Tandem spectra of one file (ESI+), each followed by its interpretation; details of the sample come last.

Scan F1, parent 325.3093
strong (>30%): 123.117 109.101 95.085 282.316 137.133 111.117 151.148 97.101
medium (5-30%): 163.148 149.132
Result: C21H41O2+; most likely C21H40O2 as [M+H]+. No structure assigned. Confidence 0.88. RT = 20.5 min.
Peak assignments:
95.085 C7H11+
97.101 C7H13+
109.101 C8H13+
111.117 C8H15+
123.117 C9H15+
137.133 C10H17+
149.132 C11H17+
151.148 C11H19+
163.148 C12H19+

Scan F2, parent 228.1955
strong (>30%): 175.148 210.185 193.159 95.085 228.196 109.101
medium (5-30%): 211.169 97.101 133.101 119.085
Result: The ion is C13H26NO2+. Likely class: Fatty Acyls. Confidence 1.00. RT = 24.7 min.
Peak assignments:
95.085 C7H11+
97.101 C7H13+
109.101 C8H13+
119.085 C9H11+
133.101 C10H13+ (loss of C3H13NO2)
175.148 C13H19+ (loss of 2 H2O + NH3)
193.159 C13H21O+ (loss of H2O + NH3)
210.185 C13H24NO+ (loss of H2O)
211.169 C13H23O2+ (loss of NH3)
228.196 C13H26NO2+ (precursor)

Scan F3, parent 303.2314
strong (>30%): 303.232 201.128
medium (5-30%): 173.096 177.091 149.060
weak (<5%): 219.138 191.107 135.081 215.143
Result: The ion is C20H31O2+. Confidence 0.99. RT = 22.1 min.
Peak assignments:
149.060 C9H9O2+
173.096 C12H13O+
177.091 C11H13O2+
191.107 C12H15O2+
201.128 C14H17O+
219.138 C14H19O2+ (loss of C6H12)
303.232 C20H31O2+ (precursor)

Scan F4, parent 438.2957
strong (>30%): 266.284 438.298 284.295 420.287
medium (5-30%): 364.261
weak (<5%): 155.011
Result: [M+H]+ of LPE O-16:1, C21H44NO6P; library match, given at the level the spectrum supports. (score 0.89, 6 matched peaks). RT = 21.9 min.
Peak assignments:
155.011 C3H8O5P+
266.284 C18H36N+
284.295 C18H38NO+
364.261 C18H39NO4P+ (loss of C3H6O2)
420.287 C21H43NO5P+ (loss of H2O)
438.298 C21H45NO6P+ (precursor)

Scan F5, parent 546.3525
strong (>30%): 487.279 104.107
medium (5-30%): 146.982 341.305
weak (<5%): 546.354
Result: Lipid LPC 18:0 (C26H54NO7P, [M+Na]+), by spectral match. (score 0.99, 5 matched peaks). RT = 22.3 min.
Peak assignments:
104.107 C5H14NO+
146.982 C2H5NaO4P+
341.305 C21H41O3+
487.279 C23H45NaO7P+ (loss of C3H9N)
546.354 C26H54NNaO7P+ (precursor)

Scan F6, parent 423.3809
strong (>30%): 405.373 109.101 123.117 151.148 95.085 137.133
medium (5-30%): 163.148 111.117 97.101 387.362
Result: The ion is C27H51O3+. Confidence 0.93. RT = 23.3 min.
Peak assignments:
95.085 C7H11+
97.101 C7H13+
109.101 C8H13+
111.117 C8H15+
123.117 C9H15+
137.133 C10H17+
151.148 C11H19+
163.148 C12H19+
387.362 C27H47O+ (loss of 2 H2O)
405.373 C27H49O2+ (loss of H2O)

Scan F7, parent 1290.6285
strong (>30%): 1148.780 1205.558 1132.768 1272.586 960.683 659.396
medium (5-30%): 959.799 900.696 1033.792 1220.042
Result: No annotation. RT = 21.0 min

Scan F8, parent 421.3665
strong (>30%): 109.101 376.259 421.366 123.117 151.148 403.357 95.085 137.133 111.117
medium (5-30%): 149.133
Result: The ion is C27H49O3+. Confidence 0.95. RT = 24.4 min.
Peak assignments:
95.085 C7H11+
109.101 C8H13+
111.117 C8H15+
123.117 C9H15+
137.133 C10H17+
149.133 C11H17+
151.148 C11H19+
403.357 C27H47O2+ (loss of H2O)
421.366 C27H49O3+ (precursor)

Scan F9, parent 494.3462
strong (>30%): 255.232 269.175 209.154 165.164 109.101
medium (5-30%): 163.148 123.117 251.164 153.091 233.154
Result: The ion is C28H48NO6+. Confidence 0.98. RT = 20.8 min.
Peak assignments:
109.101 C8H13+
123.117 C9H15+
153.091 C9H13O2+
163.148 C12H19+
165.164 C12H21+
209.154 C13H21O2+
233.154 C15H21O2+
251.164 C15H23O3+
255.232 C16H31O2+
269.175 C15H25O4+

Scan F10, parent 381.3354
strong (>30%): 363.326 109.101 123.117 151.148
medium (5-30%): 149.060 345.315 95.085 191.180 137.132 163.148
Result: C24H45O3+; most likely C24H44O3 as [M+H]+. No structure assigned. Confidence 0.81. RT = 21.3 min.
Peak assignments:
95.085 C7H11+
109.101 C8H13+
123.117 C9H15+
137.132 C10H17+
151.148 C11H19+
163.148 C12H19+
191.180 C14H23+
345.315 C24H41O+ (loss of 2 H2O)
363.326 C24H43O2+ (loss of H2O)

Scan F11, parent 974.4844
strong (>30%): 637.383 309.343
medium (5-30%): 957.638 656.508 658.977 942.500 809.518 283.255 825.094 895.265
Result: Unassigned. RT = 23.6 min

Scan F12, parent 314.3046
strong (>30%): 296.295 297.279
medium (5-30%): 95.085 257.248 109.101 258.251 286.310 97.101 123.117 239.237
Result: C19H39NO2, [M+H]+: Heptadecanoyl Ethanolamide or an isomer (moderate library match). CCCCCCCCCCCCCCCCC(=O)NCCO Chain isomers are possible. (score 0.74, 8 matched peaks). RT = 24.8 min.
Peak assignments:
95.085 C7H11+
97.101 C7H13+
109.101 C8H13+
123.117 C9H15+
296.295 C19H38NO+ (loss of H2O)
297.279 C19H37O2+ (loss of NH3)

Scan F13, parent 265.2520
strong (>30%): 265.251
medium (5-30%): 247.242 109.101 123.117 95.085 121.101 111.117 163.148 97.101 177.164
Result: The ion is C18H33O+. Confidence 1.00. RT = 20.7 min.
Peak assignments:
95.085 C7H11+
97.101 C7H13+
109.101 C8H13+
111.117 C8H15+
121.101 C9H13+
123.117 C9H15+
163.148 C12H19+
177.164 C13H21+ (loss of C5H12O)
247.242 C18H31+ (loss of H2O)
265.251 C18H33O+ (precursor)

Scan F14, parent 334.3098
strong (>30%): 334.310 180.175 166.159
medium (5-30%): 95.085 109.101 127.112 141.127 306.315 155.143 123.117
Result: The ion is C22H40NO+. Confidence 0.96. RT = 24.9 min.
Peak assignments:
95.085 C7H11+
109.101 C8H13+
123.117 C9H15+
127.112 C8H15O+
141.127 C9H17O+
155.143 C10H19O+
166.159 C11H20N+
180.175 C12H22N+
306.315 C21H40N+ (loss of CO)
334.310 C22H40NO+ (precursor)

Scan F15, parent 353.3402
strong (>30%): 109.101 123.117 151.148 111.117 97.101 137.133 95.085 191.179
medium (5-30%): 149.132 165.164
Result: C23H45O2+; most likely C23H44O2 as [M+H]+. No structure assigned. Confidence 0.93. RT = 24.8 min.
Peak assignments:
95.085 C7H11+
97.101 C7H13+
109.101 C8H13+
111.117 C8H15+
123.117 C9H15+
137.133 C10H17+
149.132 C11H17+
151.148 C11H19+
165.164 C12H21+
191.179 C14H23+

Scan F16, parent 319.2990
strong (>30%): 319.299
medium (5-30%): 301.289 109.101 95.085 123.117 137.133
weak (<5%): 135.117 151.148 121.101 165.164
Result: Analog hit: FA 18:2 | [M+H-H2O]+ | delta +56.0626 | +C4H8. Ion formula C22H39O+. Probably C4H8 more (longer chain); the site is not known. Treat the relationship as a lead only. RT = 21.2 min.
Peak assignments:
95.085 C7H11+
109.101 C8H13+
121.101 C9H13+
123.117 C9H15+
135.117 C10H15+
137.133 C10H17+
151.148 C11H19+
165.164 C12H21+
301.289 C22H37+ (loss of H2O)
319.299 C22H39O+ (precursor)

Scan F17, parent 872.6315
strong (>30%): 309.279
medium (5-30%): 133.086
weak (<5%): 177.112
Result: C44H90NO15+; most likely C44H86O15 as [M+NH4]+. No structure assigned. Confidence 0.90. RT = 22.9 min.
Candidates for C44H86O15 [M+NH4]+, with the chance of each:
CCCCCCCCC=CCCCCCCCC(=O)OCCOCCOCCOCCOCCOCCOCCOCCOCCOCCOCCOCCOCCO (in silico) 0.20
other 0.80
Peak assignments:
133.086 C6H13O3+
309.279 C20H37O2+

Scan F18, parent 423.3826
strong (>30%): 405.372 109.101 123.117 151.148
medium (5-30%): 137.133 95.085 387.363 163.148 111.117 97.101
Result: The ion is C27H51O3+. Confidence 0.93. RT = 24.2 min.
Peak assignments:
95.085 C7H11+
97.101 C7H13+
109.101 C8H13+
111.117 C8H15+
123.117 C9H15+
137.133 C10H17+
151.148 C11H19+
163.148 C12H19+
387.363 C27H47O+ (loss of 2 H2O)
405.372 C27H49O2+ (loss of H2O)

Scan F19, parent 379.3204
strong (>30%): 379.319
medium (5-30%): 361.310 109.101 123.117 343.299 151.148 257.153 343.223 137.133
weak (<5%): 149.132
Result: The ion is C24H43O3+. Confidence 0.98. RT = 20.2 min.
Peak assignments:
109.101 C8H13+
123.117 C9H15+
137.133 C10H17+
149.132 C11H17+
151.148 C11H19+
343.299 C24H39O+ (loss of 2 H2O)
361.310 C24H41O2+ (loss of H2O)
379.319 C24H43O3+ (precursor)

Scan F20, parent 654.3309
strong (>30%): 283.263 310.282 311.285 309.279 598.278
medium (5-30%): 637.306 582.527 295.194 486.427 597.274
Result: Formula C35H40FN9O3 ([M+H]+), rings plus double bonds: 20. No structure assigned. RT = 24.4 min.
Peak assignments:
295.194 C15H24FN4O+
597.274 C32H34FN8O3+ (loss of C3H7N)
598.278 C32H35FN8O3+•
637.306 C35H38FN8O3+ (loss of NH3)

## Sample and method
Species: Homo sapiens
Instrument: LTQ Orbitrap Velos
Study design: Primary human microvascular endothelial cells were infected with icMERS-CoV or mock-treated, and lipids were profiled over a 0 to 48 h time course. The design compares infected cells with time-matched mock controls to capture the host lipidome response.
Extract: MPLEx chloroform phase (lipids)
Material: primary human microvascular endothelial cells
Time: 24 h
Treatment: icMERS-CoV infection
Method: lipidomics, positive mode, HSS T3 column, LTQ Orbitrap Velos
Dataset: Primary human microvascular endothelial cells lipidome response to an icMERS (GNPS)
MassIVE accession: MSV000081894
